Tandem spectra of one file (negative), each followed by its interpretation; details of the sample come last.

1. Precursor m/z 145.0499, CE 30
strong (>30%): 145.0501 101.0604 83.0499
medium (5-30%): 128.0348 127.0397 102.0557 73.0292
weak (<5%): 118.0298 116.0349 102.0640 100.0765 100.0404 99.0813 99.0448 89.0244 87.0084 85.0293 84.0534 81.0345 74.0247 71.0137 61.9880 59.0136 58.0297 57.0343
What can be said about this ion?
The ion is C6H9O4-. (p = 1.00). It comes off at 1.2 min.
Assigned peaks: 145.0501 = precursor; 127.0397 = C6H7O3- loss of H2O; 101.0604 = C5H9O2- loss of CO2; 83.0499 = C5H7O- loss of CH2O3; 73.0292 = C3H5O2- loss of C3H4O2; 59.0136 = C2H3O2- loss of C4H6O2

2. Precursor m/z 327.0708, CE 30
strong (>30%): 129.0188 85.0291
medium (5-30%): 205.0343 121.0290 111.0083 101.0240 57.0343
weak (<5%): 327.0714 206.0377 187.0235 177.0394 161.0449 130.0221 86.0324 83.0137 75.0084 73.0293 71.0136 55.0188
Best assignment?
Likely formula C14H16O9 ([M-H]-, ion C14H15O9-). (p = 0.99). It comes off at 1.2 min.
Assigned peaks: 327.0714 = precursor; 205.0343 = C7H9O7-; 129.0188 = C5H5O4-; 121.0290 = C7H5O2-; 111.0083 = C5H3O3-; 101.0240 = C4H5O3-; 85.0291 = C4H5O2-; 57.0343 = C3H5O-

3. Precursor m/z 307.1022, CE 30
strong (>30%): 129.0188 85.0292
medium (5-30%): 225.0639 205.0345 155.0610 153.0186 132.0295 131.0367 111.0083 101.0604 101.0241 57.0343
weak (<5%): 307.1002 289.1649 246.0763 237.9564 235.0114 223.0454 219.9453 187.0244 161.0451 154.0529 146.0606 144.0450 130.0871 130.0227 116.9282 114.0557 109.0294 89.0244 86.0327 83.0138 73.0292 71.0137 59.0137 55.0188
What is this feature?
Likely formula C12H20O9 ([M-H]-, ion C12H19O9-). (p = 0.97). It comes off at 1.2 min.
Assigned peaks: 307.1002 = precursor; 205.0345 = C7H9O7-; 153.0186 = C7H5O4-; 129.0188 = C5H5O4-; 111.0083 = C5H3O3-; 101.0604 = C5H9O2-; 101.0241 = C4H5O3-; 85.0292 = C4H5O2-; 57.0343 = C3H5O-

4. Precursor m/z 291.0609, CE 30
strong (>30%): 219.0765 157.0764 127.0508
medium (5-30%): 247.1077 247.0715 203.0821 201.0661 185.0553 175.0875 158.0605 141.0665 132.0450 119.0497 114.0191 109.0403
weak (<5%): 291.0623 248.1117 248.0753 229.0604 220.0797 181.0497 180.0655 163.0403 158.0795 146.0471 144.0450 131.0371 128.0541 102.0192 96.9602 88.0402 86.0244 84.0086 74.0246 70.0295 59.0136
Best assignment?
Likely formula C13H12N2O6 ([M-H]-, ion C13H11N2O6-). (p = 0.94). It comes off at 1.1 min.
Assigned peaks: 291.0623 = precursor; 247.0715 = C12H11N2O4- loss of CO2; 219.0765 = C11H11N2O3- loss of C2O3; 203.0821 = C11H11N2O2- loss of C2O4; 201.0661 = C11H9N2O2- loss of C2H2O4; 175.0875 = C10H11N2O-; 158.0605 = C10H8NO-; 157.0764 = C10H9N2-; 132.0450 = C8H6NO-; 127.0508 = C5H7N2O2-; 119.0497 = C8H7O-; 114.0191 = C4H4NO3-; 109.0403 = C5H5N2O-; 102.0192 = C3H4NO3-; 86.0244 = C3H4NO2-

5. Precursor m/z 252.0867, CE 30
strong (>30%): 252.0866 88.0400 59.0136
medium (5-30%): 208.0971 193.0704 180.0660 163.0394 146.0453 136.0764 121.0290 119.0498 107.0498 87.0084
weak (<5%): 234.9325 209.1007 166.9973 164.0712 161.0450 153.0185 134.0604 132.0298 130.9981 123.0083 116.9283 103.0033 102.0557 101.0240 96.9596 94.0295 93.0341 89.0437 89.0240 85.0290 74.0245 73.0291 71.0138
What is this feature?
Formula C12H15NO5, ion [M-H]-. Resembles N-Lactoyl-tyrosine (N-Lac-Tyr) (c1cc(CC(N=C(O)C(C)O)C(=O)O)ccc1O) but not peak for peak; possibly an isomer. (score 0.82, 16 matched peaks). It comes off at 1.2 min.
Assigned peaks: 252.0866 = precursor; 208.0971 = C11H14NO3- loss of CO2; 180.0660 = C9H10NO3- loss of C3H4O2; 164.0712 = C9H10NO2- loss of C3H4O3; 163.0394 = C9H7O3- loss of C3H7NO2; 146.0453 = C5H8NO4-; 136.0764 = C8H10NO-; 134.0604 = C8H8NO-; 121.0290 = C7H5O2-; 119.0498 = C8H7O-; 107.0498 = C7H7O-; 102.0557 = C4H8NO2-; 93.0341 = C6H5O-; 88.0400 = C3H6NO2-; 74.0245 = C2H4NO2-; 71.0138 = C3H3O2-

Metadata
Source: Medicago sativa (alfalfa silage)
MS platform: Thermo Orbitrap Exploris 120
Method: negative mode
Material: alfalfa silage
Treatment: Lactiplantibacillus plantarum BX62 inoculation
Run details: chromatography: Reversed phase; Phenomenex Kinetex HILIC (50 x 2.1 mm, 2.6 μm); sample source: BX62 Silage; factor: BX62 inoculation
Project: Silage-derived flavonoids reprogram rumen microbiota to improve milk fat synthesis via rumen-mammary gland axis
